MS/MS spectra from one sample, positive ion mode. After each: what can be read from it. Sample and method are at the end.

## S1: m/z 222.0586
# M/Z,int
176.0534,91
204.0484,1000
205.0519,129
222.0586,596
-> C11H12NO2S+; most likely C11H11NO2S as [M+H]+. No structure assigned. Retention 2.8 min.
Peaks:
- 176.0534: C10H10NS+
- 204.0484: C11H10NOS+
- 222.0586: precursor

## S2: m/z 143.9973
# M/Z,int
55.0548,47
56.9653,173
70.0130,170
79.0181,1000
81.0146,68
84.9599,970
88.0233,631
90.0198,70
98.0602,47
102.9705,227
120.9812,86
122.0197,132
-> No confident match or formula. Retention 2.9 min.

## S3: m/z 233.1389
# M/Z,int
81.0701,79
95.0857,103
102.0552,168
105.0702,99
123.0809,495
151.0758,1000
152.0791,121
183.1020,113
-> C11H21O5+; most likely C11H20O5 as [M+H]+. No structure assigned. Retention 3.1 min.
Peaks:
- 81.0701: C6H9+
- 95.0857: C7H11+
- 105.0702: C8H9+
- 123.0809: C8H11O+
- 151.0758: C9H11O2+
- 183.1020: C10H15O3+

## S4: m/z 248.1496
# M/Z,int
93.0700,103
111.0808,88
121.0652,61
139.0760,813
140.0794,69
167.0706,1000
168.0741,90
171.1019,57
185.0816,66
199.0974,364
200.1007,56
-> C11H22NO5+; most likely C11H18O5 as [M+NH4]+. No structure assigned. Class: Keto acids and derivatives. Retention 3.1 min.
Peaks:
- 93.0700: C7H9+
- 111.0808: C7H11O+
- 121.0652: C8H9O+
- 139.0760: C8H11O2+
- 167.0706: C9H11O3+
- 171.1019: C9H15O3+
- 185.0816: C9H13O4+
- 199.0974: C10H15O4+

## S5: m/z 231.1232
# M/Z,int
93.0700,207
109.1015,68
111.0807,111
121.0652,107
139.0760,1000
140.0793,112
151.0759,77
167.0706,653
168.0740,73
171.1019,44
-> C11H19O5+; most likely C11H18O5 as [M+H]+. No structure assigned. Retention 3.1 min.
Peaks:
- 93.0700: C7H9+
- 109.1015: C8H13+
- 111.0807: C7H11O+
- 121.0652: C8H9O+
- 139.0760: C8H11O2+
- 151.0759: C9H11O2+
- 167.0706: C9H11O3+
- 171.1019: C9H15O3+
Structure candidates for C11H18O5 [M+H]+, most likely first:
- dimethyl 4-oxononanedioate, COC(=O)CCCCC(=O)CCC(=O)OC (0.18)
- not listed (0.82)

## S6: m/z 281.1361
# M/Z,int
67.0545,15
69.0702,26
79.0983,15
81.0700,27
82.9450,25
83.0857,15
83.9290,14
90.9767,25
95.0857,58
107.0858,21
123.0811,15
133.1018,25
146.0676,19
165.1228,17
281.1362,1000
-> Ion formula C13H22NaO5+; adduct and structure open. Another ion of the same compound would help confirm this. Retention 3.5 min.
Peaks:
- 67.0545: C5H7+
- 69.0702: C5H9+
- 81.0700: C6H9+
- 83.0857: C6H11+
- 95.0857: C7H11+
- 107.0858: C8H11+
- 123.0811: C8H11O+
- 133.1018: C10H13+
- 281.1362: precursor

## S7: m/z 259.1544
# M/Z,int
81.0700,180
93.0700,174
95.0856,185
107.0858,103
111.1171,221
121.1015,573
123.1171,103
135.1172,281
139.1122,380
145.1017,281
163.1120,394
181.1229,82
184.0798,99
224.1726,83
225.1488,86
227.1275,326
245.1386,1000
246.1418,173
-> C13H23O5+; most likely C13H22O5 as [M+H]+. No structure assigned. Retention 3.6 min.
Peaks:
- 81.0700: C6H9+
- 93.0700: C7H9+
- 95.0856: C7H11+
- 107.0858: C8H11+
- 111.1171: C8H15+
- 121.1015: C9H13+
- 123.1171: C9H15+
- 135.1172: C10H15+
- 139.1122: C9H15O+
- 145.1017: C11H13+
- 163.1120: C11H15O+
- 181.1229: C11H17O2+
- 227.1275: C12H19O4+
- 245.1386: C12H21O5+

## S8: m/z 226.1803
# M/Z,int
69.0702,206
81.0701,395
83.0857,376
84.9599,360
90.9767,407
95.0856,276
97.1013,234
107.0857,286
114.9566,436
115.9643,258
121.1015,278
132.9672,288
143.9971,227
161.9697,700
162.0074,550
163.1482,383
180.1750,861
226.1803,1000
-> Ion formula C13H24NO2+; adduct and structure open. Retention 3.7 min.
Peaks:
- 69.0702: C5H9+
- 81.0701: C6H9+
- 83.0857: C6H11+
- 95.0856: C7H11+
- 97.1013: C7H13+
- 107.0857: C8H11+
- 121.1015: C9H13+
- 163.1482: C12H19+
- 180.1750: C12H22N+
- 226.1803: precursor
Structure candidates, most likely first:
- 13-amino-13-oxotridecanoic acid, NC(=O)CCCCCCCCCCCC(=O)O as [M+H-H2O]+ (in silico) (0.09)
- azacyclotetradecane-2,14-dione, O=C1CCCCCCCCCCCC(=O)N1 as [M+H]+ (0.05)
- not listed (0.86)

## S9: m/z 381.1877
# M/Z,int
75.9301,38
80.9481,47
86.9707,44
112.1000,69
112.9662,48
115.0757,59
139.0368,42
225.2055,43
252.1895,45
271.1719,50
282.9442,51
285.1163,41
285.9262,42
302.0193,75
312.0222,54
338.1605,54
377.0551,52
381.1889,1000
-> Unknown. Retention 3.7 min.

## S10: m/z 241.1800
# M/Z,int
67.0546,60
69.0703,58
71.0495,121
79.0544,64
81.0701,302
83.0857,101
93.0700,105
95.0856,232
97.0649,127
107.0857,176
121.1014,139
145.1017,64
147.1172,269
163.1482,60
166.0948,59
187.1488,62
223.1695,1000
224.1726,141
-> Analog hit: FA 18:2;O | [M+H]+ | delta -56.0626 | -C4H8. Formula C14H24O3, [M+H]+. Treat the relationship as a lead only. Retention 3.8 min.
Peaks:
- 67.0546: C5H7+
- 71.0495: C4H7O+
- 79.0544: C6H7+
- 81.0701: C6H9+
- 83.0857: C6H11+
- 93.0700: C7H9+
- 95.0856: C7H11+
- 97.0649: C6H9O+
- 107.0857: C8H11+
- 121.1014: C9H13+
- 145.1017: C11H13+
- 147.1172: C11H15+
- 163.1482: C12H19+
- 187.1488: C14H19+
- 223.1695: C14H23O2+

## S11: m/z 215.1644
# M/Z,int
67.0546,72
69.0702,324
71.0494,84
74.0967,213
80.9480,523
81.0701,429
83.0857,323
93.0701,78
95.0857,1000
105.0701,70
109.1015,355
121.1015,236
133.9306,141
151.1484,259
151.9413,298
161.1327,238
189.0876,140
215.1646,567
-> C12H23O3+; most likely C12H22O3 as [M+H]+. No structure assigned. Retention 4.0 min.
Peaks:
- 67.0546: C5H7+
- 69.0702: C5H9+
- 71.0494: C4H7O+
- 81.0701: C6H9+
- 83.0857: C6H11+
- 93.0701: C7H9+
- 95.0857: C7H11+
- 105.0701: C8H9+
- 109.1015: C8H13+
- 121.1015: C9H13+
- 151.1484: C11H19+
- 161.1327: C12H17+
- 215.1646: precursor
Structure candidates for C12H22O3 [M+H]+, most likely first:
- 11-Oxododecanoic acid, CC(=O)CCCCCCCCCC(=O)O (0.10)
- not listed (0.90)

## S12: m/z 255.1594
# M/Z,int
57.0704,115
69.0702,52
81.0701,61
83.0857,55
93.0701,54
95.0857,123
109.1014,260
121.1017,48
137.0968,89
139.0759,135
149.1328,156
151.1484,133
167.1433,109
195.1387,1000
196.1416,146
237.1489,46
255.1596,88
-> Ion formula C14H23O4+; adduct and structure open. Retention 4.1 min.
Peaks:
- 57.0704: C4H9+
- 69.0702: C5H9+
- 81.0701: C6H9+
- 83.0857: C6H11+
- 93.0701: C7H9+
- 95.0857: C7H11+
- 109.1014: C8H13+
- 121.1017: C9H13+
- 137.0968: C9H13O+
- 139.0759: C8H11O2+
- 149.1328: C11H17+
- 151.1484: C11H19+
- 167.1433: C11H19O+
- 195.1387: C12H19O2+
- 237.1489: C14H21O3+
- 255.1596: precursor

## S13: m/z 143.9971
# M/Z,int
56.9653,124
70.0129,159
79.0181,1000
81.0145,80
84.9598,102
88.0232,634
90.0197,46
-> Not annotated. Retention 4.1 min.

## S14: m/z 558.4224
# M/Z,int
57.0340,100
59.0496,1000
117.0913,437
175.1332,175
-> C27H56O10, seen as [M+NH4]+; assigned to PPG (9), CC(O)COC(C)COC(C)COC(C)COC(C)COC(C)COC(C)COC(C)COC(C)CO. Class: Organooxygen compounds. Retention 4.2 min.
Peaks:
- 57.0340: C3H5O+
- 59.0496: C3H7O+
- 117.0913: C6H13O2+
- 175.1332: C9H19O3+
Structure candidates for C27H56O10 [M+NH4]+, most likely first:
- PPG (9), CC(O)COC(C)COC(C)COC(C)COC(C)COC(C)COC(C)COC(C)COC(C)CO (0.97)
- not listed (0.03)

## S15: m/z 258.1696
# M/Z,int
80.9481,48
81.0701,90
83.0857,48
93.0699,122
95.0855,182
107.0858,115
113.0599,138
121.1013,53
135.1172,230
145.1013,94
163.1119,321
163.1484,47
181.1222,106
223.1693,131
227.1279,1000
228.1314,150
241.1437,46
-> C13H24NO4+; most likely C13H20O4 as [M+NH4]+. No structure assigned. Retention 4.2 min.
Peaks:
- 81.0701: C6H9+
- 83.0857: C6H11+
- 93.0699: C7H9+
- 95.0855: C7H11+
- 107.0858: C8H11+
- 113.0599: C6H9O2+
- 121.1013: C9H13+
- 135.1172: C10H15+
- 145.1013: C11H13+
- 163.1119: C11H15O+
- 163.1484: C12H19+
- 181.1222: C11H17O2+
- 227.1279: C12H19O4+
- 241.1437: C13H21O4+

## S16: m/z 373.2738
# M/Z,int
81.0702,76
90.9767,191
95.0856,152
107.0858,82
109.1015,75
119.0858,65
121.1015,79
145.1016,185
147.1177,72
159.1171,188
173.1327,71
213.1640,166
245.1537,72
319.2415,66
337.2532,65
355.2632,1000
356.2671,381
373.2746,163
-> Ion formula C24H37O3+; adduct and structure open. Class: Steroids and steroid derivatives. Retention 4.3 min.
Peaks:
- 81.0702: C6H9+
- 95.0856: C7H11+
- 107.0858: C8H11+
- 109.1015: C8H13+
- 119.0858: C9H11+
- 121.1015: C9H13+
- 145.1016: C11H13+
- 147.1177: C11H15+
- 159.1171: C12H15+
- 173.1327: C13H17+
- 213.1640: C16H21+
- 245.1537: C16H21O2+
- 319.2415: C24H31+
- 337.2532: C24H33O+
- 355.2632: C24H35O2+
- 373.2746: precursor

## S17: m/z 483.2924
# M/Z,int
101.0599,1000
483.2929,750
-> Unassigned. Retention 4.3 min.

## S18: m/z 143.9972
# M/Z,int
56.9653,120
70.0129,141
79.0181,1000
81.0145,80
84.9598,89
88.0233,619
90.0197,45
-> Unassigned. Retention 4.3 min.

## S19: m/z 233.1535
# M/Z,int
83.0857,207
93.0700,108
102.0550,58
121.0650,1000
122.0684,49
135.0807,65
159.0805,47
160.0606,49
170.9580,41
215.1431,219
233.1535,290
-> Ion formula C15H21O2+; adduct and structure open. Retention 4.4 min.
Peaks:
- 83.0857: C6H11+
- 93.0700: C7H9+
- 121.0650: C8H9O+
- 135.0807: C9H11O+
- 159.0805: C11H11O+
- 215.1431: C15H19O+
- 233.1535: precursor

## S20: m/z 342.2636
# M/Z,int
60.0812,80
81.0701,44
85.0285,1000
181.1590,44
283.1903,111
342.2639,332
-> acylcarnitine; CAR 12:1; C19H35NO4; [M+H]+. Retention 4.4 min.
Peaks:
- 60.0812: C3H10N+
- 81.0701: C6H9+
- 85.0285: C4H5O2+
- 181.1590: C12H21O+
- 283.1903: C16H27O4+
- 342.2639: precursor

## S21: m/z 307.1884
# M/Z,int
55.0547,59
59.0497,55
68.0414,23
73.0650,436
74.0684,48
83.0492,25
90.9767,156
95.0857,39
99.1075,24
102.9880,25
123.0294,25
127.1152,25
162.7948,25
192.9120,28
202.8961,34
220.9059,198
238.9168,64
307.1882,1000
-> Ion formula C16H28NaO4+; adduct and structure open. Another ion of the same compound would help confirm this. Retention 4.4 min.
Peaks:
- 55.0547: C4H7+
- 59.0497: C3H7O+
- 73.0650: C4H9O+
- 83.0492: C5H7O+
- 95.0857: C7H11+
- 307.1882: precursor

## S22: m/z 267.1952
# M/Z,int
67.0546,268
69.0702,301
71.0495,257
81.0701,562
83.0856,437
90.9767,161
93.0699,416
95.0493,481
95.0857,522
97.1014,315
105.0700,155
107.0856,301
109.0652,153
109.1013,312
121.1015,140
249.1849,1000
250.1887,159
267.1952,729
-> Ion formula C16H27O3+; adduct and structure open. Retention 4.4 min.
Peaks:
- 67.0546: C5H7+
- 69.0702: C5H9+
- 71.0495: C4H7O+
- 81.0701: C6H9+
- 83.0856: C6H11+
- 93.0699: C7H9+
- 95.0493: C6H7O+
- 95.0857: C7H11+
- 97.1014: C7H13+
- 105.0700: C8H9+
- 107.0856: C8H11+
- 109.0652: C7H9O+
- 109.1013: C8H13+
- 121.1015: C9H13+
- 249.1849: C16H25O2+
- 267.1952: precursor

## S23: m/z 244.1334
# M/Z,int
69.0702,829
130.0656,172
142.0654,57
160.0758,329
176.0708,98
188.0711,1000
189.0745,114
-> C15H18NO2+; most likely C15H17NO2 as [M+H]+. No structure assigned. Retention 4.4 min.
Peaks:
- 69.0702: C5H9+
- 130.0656: C9H8N+
- 142.0654: C10H8N+
- 160.0758: C10H10NO+
- 176.0708: C10H10NO2+
- 188.0711: C11H10NO2+
Structure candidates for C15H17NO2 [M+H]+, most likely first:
- Monaprenylindole A, CC(C)=CCc1ccc2c(CC(=O)O)c[nH]c2c1 (0.10)
- CC(C)=CCOC(=O)Cc1c[nH]c2ccccc12 (in silico) (0.06)
- not listed (0.84)

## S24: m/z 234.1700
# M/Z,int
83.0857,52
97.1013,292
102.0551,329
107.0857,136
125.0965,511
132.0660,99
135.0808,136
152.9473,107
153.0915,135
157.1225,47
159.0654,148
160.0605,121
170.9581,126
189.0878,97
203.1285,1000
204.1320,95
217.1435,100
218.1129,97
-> Ion formula C11H24NO4+; adduct and structure open. Retention 4.5 min.
Peaks:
- 83.0857: C6H11+
- 97.1013: C7H13+
- 107.0857: C8H11+
- 125.0965: C8H13O+
- 135.0808: C9H11O+
- 153.0915: C9H13O2+
- 157.1225: C9H17O2+
- 203.1285: C10H19O4+
- 217.1435: C11H21O4+

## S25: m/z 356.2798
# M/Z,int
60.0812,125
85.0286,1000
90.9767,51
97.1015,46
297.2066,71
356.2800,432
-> Lipid: CAR 13:1 (C20H37NO4, [M+H]+). Double-bond position and branching are not determined. Retention 4.7 min.
Peaks:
- 60.0812: C3H10N+
- 85.0286: C4H5O2+
- 97.1015: C7H13+
- 297.2066: C17H29O4+
- 356.2800: precursor

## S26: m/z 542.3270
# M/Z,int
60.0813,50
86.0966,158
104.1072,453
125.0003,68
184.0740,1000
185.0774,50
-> LPC 20:5, C28H48NO7P, [M+H]+; lysophosphatidylcholine by its class-specific fragments. Double-bond position and branching are not determined. Retention 4.9 min.
Peaks:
- 60.0813: C3H10N+
- 86.0966: C5H12N+
- 104.1072: C5H14NO+
- 125.0003: C2H6O4P+
- 184.0740: C5H15NO4P+

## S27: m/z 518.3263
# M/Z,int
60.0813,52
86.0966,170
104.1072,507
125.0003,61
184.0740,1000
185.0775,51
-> Fragments are those of a lysophosphatidylcholine. Mass fits LPC 18:3, C26H48NO7P, as [M+H]+. Retention 4.9 min.
Peaks:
- 60.0813: C3H10N+
- 86.0966: C5H12N+
- 104.1072: C5H14NO+
- 125.0003: C2H6O4P+
- 184.0740: C5H15NO4P+

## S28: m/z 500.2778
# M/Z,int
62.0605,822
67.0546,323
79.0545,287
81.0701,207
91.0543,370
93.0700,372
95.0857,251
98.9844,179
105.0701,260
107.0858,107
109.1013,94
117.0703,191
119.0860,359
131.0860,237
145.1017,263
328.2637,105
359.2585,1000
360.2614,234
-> [M+H]+ of LPE 20:5, C25H42NO7P (rule-based lipid annotation). Double-bond position and branching are not determined. Retention 4.9 min.
Peaks:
- 62.0605: C2H8NO+
- 67.0546: C5H7+
- 79.0545: C6H7+
- 81.0701: C6H9+
- 91.0543: C7H7+
- 93.0700: C7H9+
- 95.0857: C7H11+
- 98.9844: H4O4P+
- 105.0701: C8H9+
- 107.0858: C8H11+
- 109.1013: C8H13+
- 117.0703: C9H9+
- 119.0860: C9H11+
- 131.0860: C10H11+
- 145.1017: C11H13+
- 328.2637: C22H34NO+
- 359.2585: C23H35O3+

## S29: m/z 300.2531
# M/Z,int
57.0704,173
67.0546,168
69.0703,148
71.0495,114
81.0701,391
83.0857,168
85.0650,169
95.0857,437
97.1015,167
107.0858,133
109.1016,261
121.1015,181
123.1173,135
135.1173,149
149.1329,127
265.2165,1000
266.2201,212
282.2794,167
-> Ion formula probably C17H34NO3+. Retention 5.0 min.
Peaks:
- 57.0704: C4H9+
- 67.0546: C5H7+
- 69.0703: C5H9+
- 71.0495: C4H7O+
- 81.0701: C6H9+
- 83.0857: C6H11+
- 85.0650: C5H9O+
- 95.0857: C7H11+
- 97.1015: C7H13+
- 107.0858: C8H11+
- 109.1016: C8H13+
- 121.1015: C9H13+
- 123.1173: C9H15+
- 135.1173: C10H15+
- 149.1329: C11H17+
- 265.2165: C17H29O2+

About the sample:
Species: Mus musculus
Acquired on: Q Exactive
Run details: time: 10 weeks; material: blood plasma
Project: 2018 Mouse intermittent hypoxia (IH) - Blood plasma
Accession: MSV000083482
